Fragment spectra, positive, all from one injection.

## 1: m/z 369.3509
Vs, >60%: 369.3510 [precursor]. S, 25-60%: 147.1167 [C11H15+], 81.0699 [C6H9+], 95.0855 [C7H11+], 161.1324 [C12H17+], 109.1011 [C8H13+], 135.1168 [C10H15+]. M, 5-25%: 67.0543 [C5H7+], 105.0698 [C8H9+], 119.0855 [C9H11+], 93.0698 [C7H9+], 107.0854 [C8H11+], 133.1011 [C10H13+], 69.0699 [C5H9+].
Call: The ion is C27H45+. Class: Steroids and steroid derivatives. (p = 1.00). tR 354 s.

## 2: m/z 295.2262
Vs, >60%: 277.2161 [C18H29O2+ loss of H2O], 81.0699 [C6H9+], 67.0543 [C5H7+]. S, 25-60%: 95.0855 [C7H11+], 69.0699 [C5H9+], 93.0699 [C7H9+], 55.0546 [C4H7+], 79.0542 [C6H7+], 71.0855 [C5H11+], 83.0856 [C6H11+], 91.0542 [C7H7+], 107.0855 [C8H11+], 109.1011 [C8H13+], 121.1012.
Call: The ion is C18H31O3+. (p = 1.00). tR 354 s.

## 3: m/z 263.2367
Vs, >60%: 263.2365 [precursor], 81.0699 [C6H9+], 95.0855 [C7H11+]. S, 25-60%: 67.0544 [C5H7+], 245.2263 [C18H29+ loss of H2O], 109.1010 [C8H13+], 79.0543 [C6H7+], 93.0699 [C7H9+], 91.0541 [C7H7+]. M, 5-25%: 69.0699 [C5H9+], 147.1168 [C11H15+], 107.0854 [C8H11+], 123.1170 [C9H15+], 105.0697 [C8H9+].
Call: The ion is C18H31O+. (p = 1.00). tR 356 s.

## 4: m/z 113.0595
Vs, >60%: 113.0596 [precursor], 69.0336 [C4H5O+ loss of C2H4O]. S, 25-60%: 70.0288. M, 5-25%: 96.0079. W, <5%: 90.0007, 70.0652, 95.0238.
Call: The ion is C6H9O2+. Class: Carboxylic acids and derivatives. (p = 0.99). tR 357 s.
Structure candidates for C6H10O3 [M+H-H2O]+, most likely first: (Hydroxyethyl)methacrylate, C=C(C)C(=O)OCCO (37%); something else (63%)

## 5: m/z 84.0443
Vs, >60%: 84.0444 [precursor]. S, 25-60%: 56.0498 [C3H6N+ loss of CO].
Call: The ion is C4H6NO+. Possibly formed in the source. (p = 0.99). tR 358 s.

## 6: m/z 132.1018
Vs, >60%: 86.0963 [C5H12N+ loss of CH2O2]. S, 25-60%: 122.0191. M, 5-25%: 99.0032, 69.0700 [C5H9+ loss of CH5NO2]. W, <5%: 80.9928.
Call: C6H14NO2+; most likely C6H13NO2 as [M+H]+. No structure assigned. Class: Carboxylic acids and derivatives. (p = 0.99). tR 361 s.
Structure candidates for C6H13NO2 [M+H]+, most likely first: Leucine, CC(C)CC(N)C(=O)O (15%); Isoleucine, CCC(C)C(N)C(=O)O (13%); Norleucine, CCCCC(N)C(=O)O (3%); something else (69%)

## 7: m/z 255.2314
Vs, >60%: 57.0701 [C4H9+], 195.1379, 55.0545 [C4H7+], 130.1590, 69.0700 [C5H9+], 95.0854 [C7H11+], 81.0698 [C6H9+]. S, 25-60%: 93.0698 [C7H9+], 67.0543 [C5H7+], 83.0854 [C6H11+], 109.1011 [C8H13+], 71.0855 [C5H11+], 219.2105 [C16H27+ loss of 2 H2O], 135.1167 [C10H15+].
Call: The ion is C16H31O2+. Class: Fatty Acyls. (p = 1.00). tR 363 s.

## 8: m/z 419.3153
Vs, >60%: 149.0232 [C8H5O3+], 71.0855 [C5H11+]. S, 25-60%: 57.0702 [C4H9+], 85.1012 [C6H13+].
Call: [M+H]+ of Diisononyl phthalate (C26H42O4); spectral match. CC(C)CCCCCCOC(=O)c1ccccc1C(=O)OCCCCCCC(C)C Regioisomers cannot be ruled out by MS2. tR 363 s.

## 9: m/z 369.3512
Vs, >60%: 369.3512 [precursor]. S, 25-60%: 147.1168 [C11H15+], 81.0699 [C6H9+], 95.0855 [C7H11+], 161.1324 [C12H17+], 109.1012 [C8H13+], 135.1168 [C10H15+], 67.0544 [C5H7+]. M, 5-25%: 105.0699 [C8H9+], 93.0699 [C7H9+], 119.0855 [C9H11+], 69.0700 [C5H9+], 83.0855 [C6H11+], 107.0855 [C8H11+].
Call: The ion is C27H45+. Class: Steroids and steroid derivatives. (p = 1.00). tR 365 s.

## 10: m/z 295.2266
Vs, >60%: 277.2163 [C18H29O2+ loss of H2O], 81.0699 [C6H9+], 67.0544 [C5H7+], 95.0855 [C7H11+], 69.0700 [C5H9+], 93.0699 [C7H9+]. S, 25-60%: 55.0545 [C4H7+], 91.0542 [C7H7+], 79.0543 [C6H7+], 107.0856 [C8H11+], 83.0855 [C6H11+], 109.1012 [C8H13+], 295.2256 [precursor], 105.0698 [C8H9+].
Call: The ion is C18H31O3+. (p = 1.00). tR 365 s.

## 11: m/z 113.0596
Vs, >60%: 113.0596 [precursor], 69.0336 [C4H5O+ loss of C2H4O]. S, 25-60%: 70.0288. M, 5-25%: 96.0079, 90.0007.
Call: The ion is C6H9O2+. Class: Carboxylic acids and derivatives. (p = 0.99). tR 368 s.
Structure candidates for C6H10O3 [M+H-H2O]+, most likely first: (Hydroxyethyl)methacrylate, C=C(C)C(=O)OCCO (37%); something else (63%)

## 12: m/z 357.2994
Vs, >60%: 81.0699 [C6H9+], 69.0699 [C5H9+], 265.2528 [C18H33O+ loss of C3H8O3], 95.0855 [C7H11+], 247.2418 [C18H31+], 339.2882 [C21H39O3+ loss of H2O], 121.1010, 67.0544 [C5H7+], 83.0854 [C6H11+], 135.1169 [C10H15+]. S, 25-60%: 55.0546 [C4H7+], 93.0699 [C7H9+], 109.1014 [C8H13+], 107.0857 [C8H11+].
Call: Lipid MG 18:1 (C21H40O4, [M+H]+); chains and positions are not fixed. (p = 0.95). tR 369 s.

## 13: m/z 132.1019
Vs, >60%: 86.0964 [C5H12N+ loss of CH2O2]. S, 25-60%: 122.0192. M, 5-25%: 99.0033. W, <5%: 69.0700 [C5H9+ loss of CH5NO2].
Call: C6H14NO2+; most likely C6H13NO2 as [M+H]+. No structure assigned. (p = 0.99). tR 373 s.
Structure candidates for C6H13NO2 [M+H]+, most likely first: Leucine, CC(C)CC(N)C(=O)O (15%); Isoleucine, CCC(C)C(N)C(=O)O (13%); Norleucine, CCCCC(N)C(=O)O (3%); something else (69%)

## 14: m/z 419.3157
Vs, >60%: 149.0233 [C8H5O3+], 71.0856 [C5H11+]. S, 25-60%: 85.1011 [C6H13+], 57.0702 [C4H9+].
Call: C26H43O4+ fits the precursor and fragments; [M+H]+ of C26H42O4. Structure not assigned. tR 374 s.

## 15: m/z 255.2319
Vs, >60%: 57.0702 [C4H9+], 195.1381, 69.0700 [C5H9+], 55.0545 [C4H7+], 130.1590, 81.0699 [C6H9+], 83.0855 [C6H11+], 95.0855 [C7H11+]. S, 25-60%: 109.1010 [C8H13+], 135.1167 [C10H15+], 71.0855 [C5H11+], 93.0699 [C7H9+], 219.2110 [C16H27+ loss of 2 H2O], 67.0543 [C5H7+].
Call: The ion is C16H31O2+. Class: Fatty Acyls. (p = 1.00). tR 374 s.

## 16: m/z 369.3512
Vs, >60%: 369.3511 [precursor]. S, 25-60%: 147.1167 [C11H15+], 81.0699 [C6H9+], 95.0855 [C7H11+], 161.1324 [C12H17+], 109.1011 [C8H13+], 135.1167 [C10H15+]. M, 5-25%: 105.0698 [C8H9+], 93.0698 [C7H9+], 67.0544 [C5H7+], 107.0855 [C8H11+], 69.0700 [C5H9+], 119.0855 [C9H11+], 133.1012 [C10H13+].
Call: The ion is C27H45+. Class: Steroids and steroid derivatives. (p = 1.00). tR 375 s.

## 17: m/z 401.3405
Vs, >60%: 401.3415 [precursor]. S, 25-60%: 95.0854 [C7H11+], 81.0700 [C6H9+]. M, 5-25%: 109.1010 [C8H13+], 383.3309 [C27H43O+ loss of H2O], 55.0545 [C4H7+], 69.0699 [C5H9+], 175.1122 [C12H15O+], 105.0701 [C8H9+], 159.1171 [C12H15+], 93.0698 [C7H9+], 157.1013 [C12H13+], 133.1012 [C10H13+], 71.0855 [C5H11+].
Call: C27H45O2+; most likely C27H44O2 as [M+H]+. No structure assigned. (p = 0.89). tR 376 s.
Structure candidates for C27H44O2 [M+H]+, most likely first: 7-Oxocholesterol, CC(C)CCCC(C)C1CCC2C3C(=O)C=C4CC(O)CCC4(C)C3CCC12C (30%); 7-Dehydrocholesterol 5,6-oxide, CC(C)CCCC(C)C1CCC2C3=CC4OC45CC(O)CCC5(C)C3CCC21C (8%); C=C1CC(O)C(O)CC1=CC=C1CCCC2(C)C1CCC2C(C)CCCC(C)C (6%); alfacalcidol, C=C1C(=CC=C2CCCC3(C)C2CCC3C(C)CCCC(C)C)CC(O)CC1O (6%); CC(C)CCCC(C)C1CCC2C3CC(=O)C4C(=O)CCCC4(C)C3CCC12C (4%); something else (46%)

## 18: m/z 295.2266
Vs, >60%: 81.0699 [C6H9+], 95.0854 [C7H11+], 67.0543 [C5H7+], 69.0699 [C5H9+], 277.2163 [C18H29O2+ loss of H2O], 93.0698 [C7H9+]. S, 25-60%: 55.0545 [C4H7+], 263.2372, 83.0855 [C6H11+], 109.1010 [C8H13+], 245.2258, 79.0543 [C6H7+], 97.1012 [C7H13+], 107.0855 [C8H11+].
Call: The ion is C18H31O3+. (p = 1.00). tR 377 s.

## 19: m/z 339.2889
Vs, >60%: 339.2889 [precursor]. S, 25-60%: 69.0699 [C5H9+], 83.0855 [C6H11+], 95.0856 [C7H11+], 67.0544 [C5H7+], 55.0545 [C4H7+], 81.0700 [C6H9+]. M, 5-25%: 97.1012 [C7H13+], 57.0702 [C4H9+], 57.0338 [C3H5O+], 109.1013 [C8H13+], 121.1013, 93.0700 [C7H9+], 79.0542 [C6H7+].
Call: The ion is C21H39O3+. Class: Glycerolipids. (p = 1.00). tR 377 s.

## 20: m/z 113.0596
Vs, >60%: 113.0596 [precursor], 69.0336 [C4H5O+ loss of C2H4O]. S, 25-60%: 70.0288. M, 5-25%: 96.0079, 90.0007. W, <5%: 53.0026 [C3HO+ loss of C3H8O].
Call: The ion is C6H9O2+. Class: Carboxylic acids and derivatives. (p = 0.99). tR 378 s.
Structure candidates for C6H10O3 [M+H-H2O]+, most likely first: (Hydroxyethyl)methacrylate, C=C(C)C(=O)OCCO (37%); something else (63%)

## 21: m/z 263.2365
Vs, >60%: 263.2367 [precursor], 81.0699 [C6H9+], 95.0855 [C7H11+]. S, 25-60%: 67.0543 [C5H7+], 245.2264 [C18H29+ loss of H2O], 93.0698 [C7H9+], 109.1011 [C8H13+], 198.9690, 221.9845. M, 5-25%: 105.0699 [C8H9+], 69.0700 [C5H9+], 91.0543 [C7H7+], 133.1009 [C10H13+], 79.0543 [C6H7+].
Call: The ion is C18H31O+. Class: Fatty Acyls. (p = 1.00). tR 379 s.

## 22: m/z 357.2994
Vs, >60%: 81.0698 [C6H9+], 69.0699 [C5H9+], 265.2522 [C18H33O+ loss of C3H8O3], 339.2883 [C21H39O3+ loss of H2O], 95.0854 [C7H11+], 121.1010, 247.2417 [C18H31+], 67.0543 [C5H7+], 83.0855 [C6H11+], 55.0545 [C4H7+], 135.1169 [C10H15+]. S, 25-60%: 109.1011 [C8H13+], 79.0542 [C6H7+], 93.0698 [C7H9+].
Call: Lipid MG 18:1 (C21H40O4, [M+H]+); chains and positions are not fixed. (p = 0.96). tR 381 s.

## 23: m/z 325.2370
Vs, >60%: 293.2110 [C18H29O3+ loss of CH4O]. M, 5-25%: 71.0855 [C5H11+], 81.0699 [C6H9+], 67.0544 [C5H7+], 307.2263 [C19H31O3+ loss of H2O], 55.0545 [C4H7+], 69.0699 [C5H9+], 275.2006 [C18H27O2+ loss of CH6O2], 93.0700 [C7H9+], 125.0961 [C8H13O+], 95.0855 [C7H11+], 97.1012 [C7H13+], 79.0543 [C6H7+], 83.0854 [C6H11+].
Call: The ion is C19H33O4+. (p = 1.00). tR 381 s.

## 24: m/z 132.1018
Vs, >60%: 86.0964 [C5H12N+ loss of CH2O2]. S, 25-60%: 122.0192. M, 5-25%: 99.0032, 69.0699 [C5H9+ loss of CH5NO2]. W, <5%: 90.9032.
Call: C6H14NO2+; most likely C6H13NO2 as [M+H]+. No structure assigned. Class: Carboxylic acids and derivatives. (p = 0.99). tR 383 s.
Structure candidates for C6H13NO2 [M+H]+, most likely first: Leucine, CC(C)CC(N)C(=O)O (15%); Isoleucine, CCC(C)C(N)C(=O)O (13%); Norleucine, CCCCC(N)C(=O)O (3%); something else (69%)

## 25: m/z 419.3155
Vs, >60%: 149.0232 [C8H5O3+], 71.0855 [C5H11+]. S, 25-60%: 57.0702 [C4H9+], 85.1012 [C6H13+].
Call: Ion C26H43O4+; neutral C26H42O4, RDBE 6; structure open. tR 385 s.

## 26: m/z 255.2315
Vs, >60%: 57.0701 [C4H9+], 195.1380, 69.0699 [C5H9+], 83.0855 [C6H11+], 81.0699 [C6H9+], 95.0855 [C7H11+], 55.0545 [C4H7+], 109.1012 [C8H13+]. S, 25-60%: 130.1591, 67.0544 [C5H7+], 135.1168 [C10H15+], 219.2107 [C16H27+ loss of 2 H2O], 93.0698 [C7H9+], 107.0854 [C8H11+].
Call: The ion is C16H31O2+. Class: Fatty Acyls. (p = 1.00). tR 386 s.

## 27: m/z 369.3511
Vs, >60%: 369.3512 [precursor]. S, 25-60%: 147.1167 [C11H15+], 81.0699 [C6H9+], 95.0855 [C7H11+], 109.1012 [C8H13+], 161.1324 [C12H17+], 135.1167 [C10H15+], 67.0543 [C5H7+]. M, 5-25%: 93.0699 [C7H9+], 105.0698 [C8H9+], 119.0855 [C9H11+], 107.0855 [C8H11+], 133.1011 [C10H13+], 69.0700 [C5H9+].
Call: The ion is C27H45+. Class: Steroids and steroid derivatives. (p = 1.00). tR 386 s.

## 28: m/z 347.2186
Vs, >60%: 347.2196 [precursor]. S, 25-60%: 113.0597 [C6H9O2+]. M, 5-25%: 95.0852 [C7H11+], 81.0698 [C6H9+], 71.0049. W, <5%: 93.0702 [C7H9+], 91.0541 [C7H7+], 329.2133, 136.0493, 94.1027, 125.0178, 107.0855 [C8H11+], 57.0702 [C4H9+], 187.1745.
Call: The ion is C19H32NaO4+. This ion alone may not settle the call. (p = 0.92). tR 386 s.

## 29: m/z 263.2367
Vs, >60%: 263.2368 [precursor], 81.0699 [C6H9+], 95.0855 [C7H11+]. S, 25-60%: 67.0543 [C5H7+], 245.2263 [C18H29+ loss of H2O], 109.1012 [C8H13+], 93.0699 [C7H9+]. M, 5-25%: 91.0542 [C7H7+], 133.1011 [C10H13+], 79.0542 [C6H7+], 121.1012, 119.0856 [C9H11+], 105.0697 [C8H9+], 147.1167 [C11H15+].
Call: The ion is C18H31O+. Class: Fatty Acyls. (p = 1.00). tR 391 s.

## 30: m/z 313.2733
Vs, >60%: 313.2737 [precursor]. S, 25-60%: 57.0702 [C4H9+], 95.0855 [C7H11+], 71.0856 [C5H11+]. M, 5-25%: 81.0699 [C6H9+], 67.0542 [C5H7+], 83.0856 [C6H11+], 91.0542 [C7H7+], 69.0699 [C5H9+], 109.1010 [C8H13+], 85.1011 [C6H13+], 55.0546 [C4H7+], 57.0337 [C3H5O+], 248.9005.
Call: The ion is C19H37O3+. Class: Glycerolipids. (p = 1.00). tR 392 s.

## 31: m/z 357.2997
Vs, >60%: 69.0700 [C5H9+], 265.2525 [C18H33O+ loss of C3H8O3], 95.0855 [C7H11+], 81.0699 [C6H9+], 339.2890 [C21H39O3+ loss of H2O], 121.1011, 67.0543 [C5H7+], 247.2416 [C18H31+], 83.0855 [C6H11+], 55.0545 [C4H7+]. S, 25-60%: 135.1167 [C10H15+], 93.0699 [C7H9+], 109.1011 [C8H13+], 79.0542 [C6H7+].
Call: Lipid MG 18:1 (C21H40O4, [M+H]+); chains and positions are not fixed. (p = 0.97). tR 393 s.

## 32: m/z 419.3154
Vs, >60%: 149.0233 [C8H5O3+], 71.0856 [C5H11+]. S, 25-60%: 57.0702 [C4H9+], 85.1011 [C6H13+].
Call: Ion C26H43O4+; neutral C26H42O4, RDBE 6; structure open. tR 396 s.

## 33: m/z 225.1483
Vs, >60%: 95.0855 [C7H11+], 67.0543 [C5H7+], 81.0699 [C6H9+]. S, 25-60%: 55.0546 [C4H7+], 196.9037, 69.0699 [C5H9+], 91.0542 [C7H7+], 81.0335 [C5H5O+], 109.1010 [C8H13+], 95.0489 [C6H7O+], 79.0542 [C6H7+], 83.0855 [C6H11+], 93.0698 [C7H9+], 57.0701 [C4H9+].
Call: The ion is C13H21O3+. (p = 0.99). tR 396 s.

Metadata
Sample origin: Mus musculus
Mass spectrometer: Q Exactive
Preparation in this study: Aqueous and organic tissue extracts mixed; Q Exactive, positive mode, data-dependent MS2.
Method: Q Exactive, positive mode, ddMS2
Extract: aqueous and organic extracts mixed
Material: oesophagus tissue
Data set: Mice GIMap Oesophagus Positive
MassIVE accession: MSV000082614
